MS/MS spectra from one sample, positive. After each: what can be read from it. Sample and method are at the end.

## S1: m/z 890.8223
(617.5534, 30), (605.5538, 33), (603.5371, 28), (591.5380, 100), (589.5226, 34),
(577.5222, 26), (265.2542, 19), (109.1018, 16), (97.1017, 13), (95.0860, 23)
triacylglycerol; TG 53:2; C56H104O6; [M+NH4]+. Retention 1714 s.
Peak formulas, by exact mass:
- m/z 95.0860 C7H11+
- m/z 97.1017 C7H13+
- m/z 109.1018 C8H13+
- m/z 265.2542 C18H33O+
- m/z 577.5222 C37H69O4+
- m/z 589.5226 C38H69O4+
- m/z 591.5380 C38H71O4+
- m/z 603.5371 C39H71O4+
- m/z 605.5538 C39H73O4+
- m/z 617.5534 C40H73O4+

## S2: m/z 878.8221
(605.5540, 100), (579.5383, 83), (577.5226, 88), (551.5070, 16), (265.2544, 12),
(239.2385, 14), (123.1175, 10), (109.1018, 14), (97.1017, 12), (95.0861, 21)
Level 3: TG 52:1 | C55H104O6 | [M+NH4]+. Retention 1721 s.
Peak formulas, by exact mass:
- m/z 95.0861 C7H11+
- m/z 97.1017 C7H13+
- m/z 109.1018 C8H13+
- m/z 123.1175 C9H15+
- m/z 239.2385 C16H31O+
- m/z 265.2544 C18H33O+
- m/z 551.5070 C35H67O4+
- m/z 577.5226 C37H69O4+
- m/z 579.5383 C37H71O4+
- m/z 605.5540 C39H73O4+

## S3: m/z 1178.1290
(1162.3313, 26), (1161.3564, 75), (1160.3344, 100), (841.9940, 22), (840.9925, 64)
No confident match or formula. Retention 1711 s.

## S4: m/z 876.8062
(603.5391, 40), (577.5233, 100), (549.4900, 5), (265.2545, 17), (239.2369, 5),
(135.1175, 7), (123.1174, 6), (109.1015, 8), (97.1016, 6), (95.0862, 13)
triacylglycerol; TG 52:2; C55H102O6; [M+NH4]+. Retention 1691 s.
Peak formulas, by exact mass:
- m/z 95.0862 C7H11+
- m/z 97.1016 C7H13+
- m/z 109.1015 C8H13+
- m/z 123.1174 C9H15+
- m/z 135.1175 C10H15+
- m/z 265.2545 C18H33O+
- m/z 549.4900 C35H65O4+
- m/z 577.5233 C37H69O4+
- m/z 603.5391 C39H71O4+

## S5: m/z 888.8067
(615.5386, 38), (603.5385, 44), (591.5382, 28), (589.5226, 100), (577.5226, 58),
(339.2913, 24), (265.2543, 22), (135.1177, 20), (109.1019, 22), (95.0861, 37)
[M+NH4]+ of TG 53:3, C56H102O6 (rule-based lipid annotation). Retention 1691 s.
Peak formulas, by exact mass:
- m/z 95.0861 C7H11+
- m/z 109.1019 C8H13+
- m/z 135.1177 C10H15+
- m/z 265.2543 C18H33O+
- m/z 339.2913 C21H39O3+
- m/z 577.5226 C37H69O4+
- m/z 589.5226 C38H69O4+
- m/z 591.5382 C38H71O4+
- m/z 603.5385 C39H71O4+
- m/z 615.5386 C40H71O4+

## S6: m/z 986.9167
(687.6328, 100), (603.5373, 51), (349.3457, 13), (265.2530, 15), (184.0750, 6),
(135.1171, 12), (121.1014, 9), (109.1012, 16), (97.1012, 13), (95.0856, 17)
triacylglycerol; TG 60:3; C63H116O6; [M+NH4]+. Retention 1773 s.
Peak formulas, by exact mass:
- m/z 95.0856 C7H11+
- m/z 97.1012 C7H13+
- m/z 109.1012 C8H13+
- m/z 121.1014 C9H13+
- m/z 135.1171 C10H15+
- m/z 603.5373 C39H71O4+
- m/z 687.6328 C45H83O4+

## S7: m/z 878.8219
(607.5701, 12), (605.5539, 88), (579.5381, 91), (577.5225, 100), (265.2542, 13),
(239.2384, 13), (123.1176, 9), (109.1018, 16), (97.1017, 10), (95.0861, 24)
triacylglycerol; TG 52:1; C55H104O6; [M+NH4]+. Only the total of carbons and double bonds is known. Retention 1731 s.
Peak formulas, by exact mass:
- m/z 95.0861 C7H11+
- m/z 97.1017 C7H13+
- m/z 109.1018 C8H13+
- m/z 123.1176 C9H15+
- m/z 239.2384 C16H31O+
- m/z 265.2542 C18H33O+
- m/z 577.5225 C37H69O4+
- m/z 579.5381 C37H71O4+
- m/z 605.5539 C39H73O4+
- m/z 607.5701 C39H75O4+

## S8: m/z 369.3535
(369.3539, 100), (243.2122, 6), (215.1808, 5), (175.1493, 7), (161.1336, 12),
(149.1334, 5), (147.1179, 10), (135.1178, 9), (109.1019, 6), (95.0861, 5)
Composition C27H45+; not identified further. Retention 1755 s.
Peak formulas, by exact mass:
- m/z 95.0861 C7H11+
- m/z 109.1019 C8H13+
- m/z 135.1178 C10H15+
- m/z 147.1179 C11H15+
- m/z 149.1334 C11H17+
- m/z 161.1336 C12H17+
- m/z 175.1493 C13H19+ (C14H26 lost)
- m/z 215.1808 C16H23+ (C11H22 lost)
- m/z 243.2122 C18H27+ (C9H18 lost)
- m/z 369.3539 precursor

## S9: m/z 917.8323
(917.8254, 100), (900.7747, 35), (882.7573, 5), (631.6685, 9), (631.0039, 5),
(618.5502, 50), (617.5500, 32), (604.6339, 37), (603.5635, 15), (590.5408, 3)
Unassigned. Retention 1703 s.

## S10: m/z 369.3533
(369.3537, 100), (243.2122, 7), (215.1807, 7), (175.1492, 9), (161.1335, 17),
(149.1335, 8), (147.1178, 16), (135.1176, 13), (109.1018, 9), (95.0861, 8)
Composition C27H45+; not identified further. Likely class: Steroids and steroid derivatives. Retention 1780 s.
Peak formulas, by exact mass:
- m/z 95.0861 C7H11+
- m/z 109.1018 C8H13+
- m/z 135.1176 C10H15+
- m/z 147.1178 C11H15+
- m/z 149.1335 C11H17+
- m/z 161.1335 C12H17+
- m/z 175.1492 C13H19+ (C14H26 lost)
- m/z 215.1807 C16H23+ (C11H22 lost)
- m/z 243.2122 C18H27+ (C9H18 lost)
- m/z 369.3537 precursor

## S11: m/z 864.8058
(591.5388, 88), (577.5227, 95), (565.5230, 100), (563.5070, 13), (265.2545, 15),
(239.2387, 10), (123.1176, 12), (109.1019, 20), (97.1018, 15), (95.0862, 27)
Lipid: TG 51:1 (C54H102O6, [M+NH4]+). Sum composition; the individual chains are not resolved. Retention 1705 s.
Peak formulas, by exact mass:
- m/z 95.0862 C7H11+
- m/z 97.1018 C7H13+
- m/z 109.1019 C8H13+
- m/z 123.1176 C9H15+
- m/z 239.2387 C16H31O+
- m/z 265.2545 C18H33O+
- m/z 563.5070 C36H67O4+
- m/z 565.5230 C36H69O4+
- m/z 577.5227 C37H69O4+
- m/z 591.5388 C38H71O4+

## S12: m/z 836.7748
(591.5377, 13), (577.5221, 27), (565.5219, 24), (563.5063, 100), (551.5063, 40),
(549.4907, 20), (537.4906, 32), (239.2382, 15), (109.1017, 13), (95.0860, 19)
[M+NH4]+ of TG 49:1, C52H98O6 (rule-based lipid annotation). Retention 1689 s.
Peak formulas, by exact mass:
- m/z 95.0860 C7H11+
- m/z 109.1017 C8H13+
- m/z 239.2382 C16H31O+
- m/z 537.4906 C34H65O4+
- m/z 549.4907 C35H65O4+
- m/z 551.5063 C35H67O4+
- m/z 563.5063 C36H67O4+
- m/z 565.5219 C36H69O4+
- m/z 577.5221 C37H69O4+
- m/z 591.5377 C38H71O4+

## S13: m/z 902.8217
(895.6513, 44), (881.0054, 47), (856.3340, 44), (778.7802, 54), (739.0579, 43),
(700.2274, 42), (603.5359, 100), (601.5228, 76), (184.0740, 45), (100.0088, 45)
Lipid: TG 54:3 (C57H104O6, [M+NH4]+). Retention 1709 s.
Peak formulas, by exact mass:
- m/z 601.5228 C39H69O4+

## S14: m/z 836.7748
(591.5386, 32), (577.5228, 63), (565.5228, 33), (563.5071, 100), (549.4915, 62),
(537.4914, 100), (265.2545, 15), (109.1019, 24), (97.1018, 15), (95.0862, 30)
Level 3: TG 49:1 | C52H98O6 | [M+NH4]+. Retention 1678 s.
Peak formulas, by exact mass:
- m/z 95.0862 C7H11+
- m/z 97.1018 C7H13+
- m/z 109.1019 C8H13+
- m/z 265.2545 C18H33O+
- m/z 537.4914 C34H65O4+
- m/z 549.4915 C35H65O4+
- m/z 563.5071 C36H67O4+
- m/z 565.5228 C36H69O4+
- m/z 577.5228 C37H69O4+
- m/z 591.5386 C38H71O4+

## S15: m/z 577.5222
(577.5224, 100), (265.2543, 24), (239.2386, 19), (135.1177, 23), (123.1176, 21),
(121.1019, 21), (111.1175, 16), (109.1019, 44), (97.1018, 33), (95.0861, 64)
Composition C37H69O4+; not identified further. Likely class: Glycerolipids. Retention 1734 s.
Peak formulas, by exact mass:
- m/z 95.0861 C7H11+
- m/z 97.1018 C7H13+
- m/z 109.1019 C8H13+
- m/z 111.1175 C8H15+
- m/z 121.1019 C9H13+
- m/z 123.1176 C9H15+
- m/z 135.1177 C10H15+
- m/z 239.2386 C16H31O+
- m/z 265.2543 C18H33O+
- m/z 577.5224 precursor

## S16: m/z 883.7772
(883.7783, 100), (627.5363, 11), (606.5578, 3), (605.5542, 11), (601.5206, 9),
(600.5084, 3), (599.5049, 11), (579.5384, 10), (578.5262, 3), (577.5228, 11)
C55H104NaO6+; most likely C55H104O6 as [M+Na]+. No structure assigned. Likely class: Glycerolipids. Retention 1722 s.
Peak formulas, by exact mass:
- m/z 577.5228 C37H69O4+
- m/z 579.5384 C37H71O4+
- m/z 599.5049 C37H68NaO4+
- m/z 605.5542 C39H73O4+
- m/z 627.5363 C39H72NaO4+
- m/z 883.7783 precursor

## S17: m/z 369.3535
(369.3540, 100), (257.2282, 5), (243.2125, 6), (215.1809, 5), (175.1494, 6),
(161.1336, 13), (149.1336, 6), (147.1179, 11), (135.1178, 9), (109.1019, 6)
Composition C27H45+; not identified further. Likely class: Steroids and steroid derivatives. Retention 1715 s.
Peak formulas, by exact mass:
- m/z 109.1019 C8H13+
- m/z 135.1178 C10H15+
- m/z 147.1179 C11H15+
- m/z 149.1336 C11H17+
- m/z 161.1336 C12H17+
- m/z 175.1494 C13H19+ (C14H26 lost)
- m/z 215.1809 C16H23+ (C11H22 lost)
- m/z 243.2125 C18H27+ (C9H18 lost)
- m/z 257.2282 C19H29+ (C8H16 lost)
- m/z 369.3540 precursor

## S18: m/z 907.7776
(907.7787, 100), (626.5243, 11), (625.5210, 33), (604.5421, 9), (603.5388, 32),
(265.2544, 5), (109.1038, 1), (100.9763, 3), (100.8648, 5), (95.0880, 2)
C57H104O6, [M+Na]+: TG 54:3 or an isomer (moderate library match). Retention 1693 s.
Peak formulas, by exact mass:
- m/z 265.2544 C18H33O+
- m/z 603.5388 C39H71O4+
- m/z 907.7787 precursor

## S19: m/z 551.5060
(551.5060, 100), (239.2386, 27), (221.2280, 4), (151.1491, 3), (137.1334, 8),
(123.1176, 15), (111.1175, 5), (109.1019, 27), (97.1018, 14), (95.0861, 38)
Composition C35H67O4+; not identified further. Likely class: Glycerolipids. Retention 1700 s.
Peak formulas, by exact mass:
- m/z 95.0861 C7H11+
- m/z 97.1018 C7H13+
- m/z 109.1019 C8H13+
- m/z 111.1175 C8H15+
- m/z 123.1176 C9H15+
- m/z 137.1334 C10H17+
- m/z 151.1491 C11H19+
- m/z 221.2280 C16H29+
- m/z 239.2386 C16H31O+
- m/z 551.5060 precursor

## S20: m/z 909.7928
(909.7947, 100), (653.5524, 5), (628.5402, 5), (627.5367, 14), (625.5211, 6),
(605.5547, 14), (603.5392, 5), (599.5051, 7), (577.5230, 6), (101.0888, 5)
C57H106NaO6+; most likely C57H106O6 as [M+Na]+. No structure assigned. Likely class: Glycerolipids. Retention 1719 s.
Peak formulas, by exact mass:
- m/z 577.5230 C37H69O4+
- m/z 603.5392 C39H71O4+
- m/z 605.5547 C39H73O4+
- m/z 625.5211 C39H70NaO4+
- m/z 653.5524 C41H74NaO4+
- m/z 909.7947 precursor

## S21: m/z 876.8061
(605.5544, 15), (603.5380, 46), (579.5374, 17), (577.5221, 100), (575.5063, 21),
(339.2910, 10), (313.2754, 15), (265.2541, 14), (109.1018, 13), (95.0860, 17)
triacylglycerol; TG 52:2; C55H102O6; [M+NH4]+. Only the total of carbons and double bonds is known. Retention 1708 s.
Peak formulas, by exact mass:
- m/z 95.0860 C7H11+
- m/z 109.1018 C8H13+
- m/z 265.2541 C18H33O+
- m/z 313.2754 C19H37O3+
- m/z 339.2910 C21H39O3+
- m/z 575.5063 C37H67O4+
- m/z 577.5221 C37H69O4+
- m/z 579.5374 C37H71O4+
- m/z 603.5380 C39H71O4+
- m/z 605.5544 C39H73O4+

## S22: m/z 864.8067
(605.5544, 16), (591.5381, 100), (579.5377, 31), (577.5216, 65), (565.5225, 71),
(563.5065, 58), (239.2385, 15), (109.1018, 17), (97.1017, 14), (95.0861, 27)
triacylglycerol; TG 51:1; C54H102O6; [M+NH4]+. Retention 1714 s.
Peak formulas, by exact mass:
- m/z 95.0861 C7H11+
- m/z 97.1017 C7H13+
- m/z 109.1018 C8H13+
- m/z 239.2385 C16H31O+
- m/z 563.5065 C36H67O4+
- m/z 565.5225 C36H69O4+
- m/z 577.5216 C37H69O4+
- m/z 579.5377 C37H71O4+
- m/z 591.5381 C38H71O4+
- m/z 605.5544 C39H73O4+

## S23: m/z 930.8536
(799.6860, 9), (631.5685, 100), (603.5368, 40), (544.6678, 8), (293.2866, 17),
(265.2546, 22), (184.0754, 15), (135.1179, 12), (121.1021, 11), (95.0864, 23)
triacylglycerol; TG 56:3; C59H108O6; [M+NH4]+. Retention 1718 s.
Peak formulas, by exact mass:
- m/z 95.0864 C7H11+
- m/z 121.1021 C9H13+
- m/z 135.1179 C10H15+
- m/z 265.2546 C18H33O+
- m/z 293.2866 C20H37O+
- m/z 603.5368 C39H71O4+
- m/z 631.5685 C41H75O4+

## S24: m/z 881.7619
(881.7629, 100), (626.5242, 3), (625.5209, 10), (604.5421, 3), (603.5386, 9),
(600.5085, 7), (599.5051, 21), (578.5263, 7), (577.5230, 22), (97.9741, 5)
C55H102NaO6+; most likely C55H102O6 as [M+Na]+. No structure assigned. Likely class: Glycerolipids. Retention 1695 s.
Peak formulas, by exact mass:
- m/z 577.5230 C37H69O4+
- m/z 603.5386 C39H71O4+
- m/z 625.5209 C39H70NaO4+
- m/z 881.7629 precursor

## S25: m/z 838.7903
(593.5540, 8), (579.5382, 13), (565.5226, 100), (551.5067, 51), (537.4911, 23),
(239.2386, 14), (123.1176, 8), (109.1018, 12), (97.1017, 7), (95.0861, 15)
Lipid: TG 49:0 (C52H100O6, [M+NH4]+). Retention 1706 s.
Peak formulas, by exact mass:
- m/z 95.0861 C7H11+
- m/z 97.1017 C7H13+
- m/z 109.1018 C8H13+
- m/z 123.1176 C9H15+
- m/z 239.2386 C16H31O+
- m/z 537.4911 C34H65O4+
- m/z 551.5067 C35H67O4+
- m/z 565.5226 C36H69O4+
- m/z 579.5382 C37H71O4+
- m/z 593.5540 C38H73O4+

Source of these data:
Organism: Homo sapiens
Instrument: LTQ Orbitrap Velos
Preparation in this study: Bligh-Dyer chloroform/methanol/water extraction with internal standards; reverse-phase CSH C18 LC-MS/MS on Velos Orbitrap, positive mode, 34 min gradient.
Strain: HEK293T
Time: 48 h
Material: cells
Study: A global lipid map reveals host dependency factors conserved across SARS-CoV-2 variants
